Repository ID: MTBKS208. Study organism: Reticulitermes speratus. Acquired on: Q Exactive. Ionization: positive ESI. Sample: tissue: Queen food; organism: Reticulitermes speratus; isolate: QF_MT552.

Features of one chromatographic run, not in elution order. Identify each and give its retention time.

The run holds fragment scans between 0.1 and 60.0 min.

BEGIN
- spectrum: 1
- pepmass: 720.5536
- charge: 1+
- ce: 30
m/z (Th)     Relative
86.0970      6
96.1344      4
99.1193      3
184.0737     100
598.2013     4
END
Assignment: Fragments are those of a phosphatidylcholine. Mass fits PC 31:0, C39H78NO8P, as [M+H]+. Sum composition; the individual chains are not resolved. Eluted at 32.8 min.
Annotated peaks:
- 184.0737 C5H15NO4P+
- 86.0970 C5H12N+

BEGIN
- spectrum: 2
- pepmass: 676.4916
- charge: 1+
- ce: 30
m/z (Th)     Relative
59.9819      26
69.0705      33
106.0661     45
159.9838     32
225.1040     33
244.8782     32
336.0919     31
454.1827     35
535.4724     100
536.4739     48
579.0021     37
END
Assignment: phosphatidylethanolamine; PE 31:1; C36H70NO8P; [M+H]+. Only the total of carbons and double bonds is known. Eluted at 31.8 min.
Annotated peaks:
- 535.4724 C34H63O4+
- 106.0661 C7H8N+
- 69.0705 C5H9+

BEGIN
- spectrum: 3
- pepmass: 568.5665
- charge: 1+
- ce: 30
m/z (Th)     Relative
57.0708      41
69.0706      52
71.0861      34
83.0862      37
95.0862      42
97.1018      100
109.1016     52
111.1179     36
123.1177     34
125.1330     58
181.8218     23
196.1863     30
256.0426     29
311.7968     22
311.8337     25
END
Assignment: Ion formula C36H74NO3+; adduct and structure open. Eluted at 32.0 min.
Annotated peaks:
- 125.1330 C9H17+
- 123.1177 C9H15+
- 111.1179 C8H15+
- 109.1016 C8H13+
- 97.1018 C7H13+
- 95.0862 C7H11+
- 83.0862 C6H11+
- 71.0861 C5H11+
- 69.0706 C5H9+
- 57.0708 C4H9+
Structure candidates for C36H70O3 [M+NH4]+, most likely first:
- 18-[(Z,12R)-12-hydroxyoctadec-9-enoxy]octadec-9-en-7-ol, CCCCCCC(O)CC=CCCCCCCCCOCCCCCCCCC=CCC(O)CCCCCC 0.06
- 8-(3-octyloxiran-2-yl)octyl octadecanoate, CCCCCCCCCCCCCCCCCC(=O)OCCCCCCCCC1OC1CCCCCCCC 0.05
- [(Z)-octadec-9-enyl] 12-hydroxyoctadecanoate, CCCCCCCCC=CCCCCCCCCOC(=O)CCCCCCCCCCC(O)CCCCCC 0.05
- CC(CCC(C(=O)OC(=O)C(CCC(C)CC(C)(C)C)C(C)CC(C)(C)C)C(C)CC(C)(C)C)CC(C)(C)C (in silico) 0.03
- not listed 0.81

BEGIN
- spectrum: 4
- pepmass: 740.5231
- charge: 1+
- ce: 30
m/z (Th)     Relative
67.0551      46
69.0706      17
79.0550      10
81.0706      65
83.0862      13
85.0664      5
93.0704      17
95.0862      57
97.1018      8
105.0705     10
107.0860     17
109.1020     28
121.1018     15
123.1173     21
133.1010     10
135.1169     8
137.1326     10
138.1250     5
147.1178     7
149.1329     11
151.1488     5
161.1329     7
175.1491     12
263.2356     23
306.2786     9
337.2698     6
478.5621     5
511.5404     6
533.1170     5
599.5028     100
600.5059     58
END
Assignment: Level 3: PE 36:4 | C41H74NO8P | [M+H]+. Eluted at 32.4 min.
Annotated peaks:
- 175.1491 C13H19+
- 161.1329 C12H17+
- 151.1488 C11H19+
- 149.1329 C11H17+
- 147.1178 C11H15+
- 137.1326 C10H17+
- 135.1169 C10H15+
- 133.1010 C10H13+
- 123.1173 C9H15+
- 121.1018 C9H13+
- 109.1020 C8H13+
- 107.0860 C8H11+
- 105.0705 C8H9+
- 97.1018 C7H13+
- 95.0862 C7H11+
- 93.0704 C7H9+
- 83.0862 C6H11+
- 81.0706 C6H9+
- 79.0550 C6H7+
- 69.0706 C5H9+
- 67.0551 C5H7+

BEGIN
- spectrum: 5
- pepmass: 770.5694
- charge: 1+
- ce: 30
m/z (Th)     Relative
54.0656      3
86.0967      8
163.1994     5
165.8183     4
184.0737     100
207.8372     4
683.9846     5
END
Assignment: Ion formula C43H81NO8P+; adduct and structure open. Likely class: Glycerophospholipids. Eluted at 32.3 min.
Annotated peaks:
- 184.0737 C5H15NO4P+
- 86.0967 C5H12N+

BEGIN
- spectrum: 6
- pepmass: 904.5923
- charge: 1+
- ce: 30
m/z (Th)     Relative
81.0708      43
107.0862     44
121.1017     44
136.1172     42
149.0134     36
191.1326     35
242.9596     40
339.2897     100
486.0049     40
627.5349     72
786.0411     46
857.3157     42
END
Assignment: Precursor ion composition C47H87NO13P+; no structure assigned. Eluted at 32.1 min.
Annotated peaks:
- 627.5349 C41H71O4+
- 339.2897 C21H39O3+
- 121.1017 C9H13+
- 107.0862 C8H11+
- 81.0708 C6H9+

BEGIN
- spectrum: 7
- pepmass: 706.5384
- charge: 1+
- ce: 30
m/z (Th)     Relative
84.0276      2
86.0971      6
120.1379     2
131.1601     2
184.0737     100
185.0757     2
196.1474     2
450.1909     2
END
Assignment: phosphatidylcholine; PC 30:0; C38H76NO8P; [M+H]+. Eluted at 32.0 min.
Annotated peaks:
- 184.0737 C5H15NO4P+
- 86.0971 C5H12N+

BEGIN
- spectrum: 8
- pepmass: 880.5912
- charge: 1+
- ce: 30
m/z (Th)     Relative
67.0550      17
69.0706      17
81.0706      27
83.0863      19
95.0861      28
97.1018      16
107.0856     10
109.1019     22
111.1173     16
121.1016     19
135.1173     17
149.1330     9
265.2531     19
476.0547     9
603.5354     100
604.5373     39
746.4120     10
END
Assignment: PI 36:2, C45H83O13P, [M+NH4]+; phosphatidylinositol by its class-specific fragments. Eluted at 32.7 min.
Annotated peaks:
- 603.5354 C39H71O4+
- 265.2531 C18H33O+
- 149.1330 C11H17+
- 135.1173 C10H15+
- 121.1016 C9H13+
- 111.1173 C8H15+
- 109.1019 C8H13+
- 107.0856 C8H11+
- 97.1018 C7H13+
- 95.0861 C7H11+
- 83.0863 C6H11+
- 81.0706 C6H9+
- 69.0706 C5H9+
- 67.0550 C5H7+

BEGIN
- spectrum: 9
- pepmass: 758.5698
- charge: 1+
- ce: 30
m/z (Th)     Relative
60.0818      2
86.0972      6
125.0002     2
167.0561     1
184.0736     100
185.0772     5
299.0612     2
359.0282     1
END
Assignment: PC 34:2, C42H80NO8P, [M+H]+; phosphatidylcholine by its class-specific fragments. Eluted at 33.0 min.
Annotated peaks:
- 184.0736 C5H15NO4P+
- 86.0972 C5H12N+

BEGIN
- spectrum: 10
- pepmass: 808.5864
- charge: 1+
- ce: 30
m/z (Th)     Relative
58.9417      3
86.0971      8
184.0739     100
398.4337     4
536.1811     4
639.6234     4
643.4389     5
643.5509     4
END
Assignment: Level 3: PC 38:5 | C46H82NO8P | [M+H]+. Eluted at 32.7 min.
Annotated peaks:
- 184.0739 C5H15NO4P+
- 86.0971 C5H12N+

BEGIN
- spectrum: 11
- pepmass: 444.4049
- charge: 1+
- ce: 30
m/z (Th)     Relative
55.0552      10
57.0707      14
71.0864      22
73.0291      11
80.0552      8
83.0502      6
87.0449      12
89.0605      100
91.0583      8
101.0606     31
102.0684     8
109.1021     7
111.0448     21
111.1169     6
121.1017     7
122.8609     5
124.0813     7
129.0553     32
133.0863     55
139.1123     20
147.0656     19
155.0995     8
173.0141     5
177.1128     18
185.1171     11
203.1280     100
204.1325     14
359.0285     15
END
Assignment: Ion C26H54NO4+, likely [M+NH4]+ of C26H50O4; structure open. Likely class: Fatty Acyls. Eluted at 31.2 min.
Annotated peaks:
- 203.1280 C10H19O4+
- 185.1171 C10H17O3+
- 147.0656 C6H11O4+
- 139.1123 C9H15O+
- 129.0553 C6H9O3+
- 121.1017 C9H13+
- 111.1169 C8H15+
- 111.0448 C6H7O2+
- 109.1021 C8H13+
- 101.0606 C5H9O2+
- 87.0449 C4H7O2+
- 83.0502 C5H7O+
- 73.0291 C3H5O2+
- 71.0864 C5H11+
- 57.0707 C4H9+
- 55.0552 C4H7+
Structure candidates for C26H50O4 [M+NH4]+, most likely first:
- Dioctyl sebacate, CCCCCCCCOC(=O)CCCCCCCCC(=O)OCCCCCCCC 0.25
- bis (2ethylhexyl) sebacate, CCCCC(CC)COC(=O)CCCCCCCCC(=O)OCC(CC)CCCC 0.11
- bis(6-methylheptyl) decanedioate, CC(C)CCCCCOC(=O)CCCCCCCCC(=O)OCCCCCC(C)C 0.07
- not listed 0.57

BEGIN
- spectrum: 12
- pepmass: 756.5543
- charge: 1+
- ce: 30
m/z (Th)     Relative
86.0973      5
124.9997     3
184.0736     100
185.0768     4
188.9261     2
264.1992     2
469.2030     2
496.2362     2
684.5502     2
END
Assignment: phosphatidylcholine; PC 34:3; C42H78NO8P; [M+H]+. Eluted at 31.3 min.
Annotated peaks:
- 184.0736 C5H15NO4P+
- 86.0973 C5H12N+

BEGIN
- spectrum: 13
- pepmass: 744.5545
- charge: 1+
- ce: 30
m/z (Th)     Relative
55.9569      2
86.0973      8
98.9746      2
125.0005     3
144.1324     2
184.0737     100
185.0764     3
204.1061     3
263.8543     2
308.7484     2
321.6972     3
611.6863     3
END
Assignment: Ion formula C41H79NO8P+; adduct and structure open. Likely class: Glycerophospholipids. Eluted at 31.3 min.
Annotated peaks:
- 184.0737 C5H15NO4P+
- 86.0973 C5H12N+
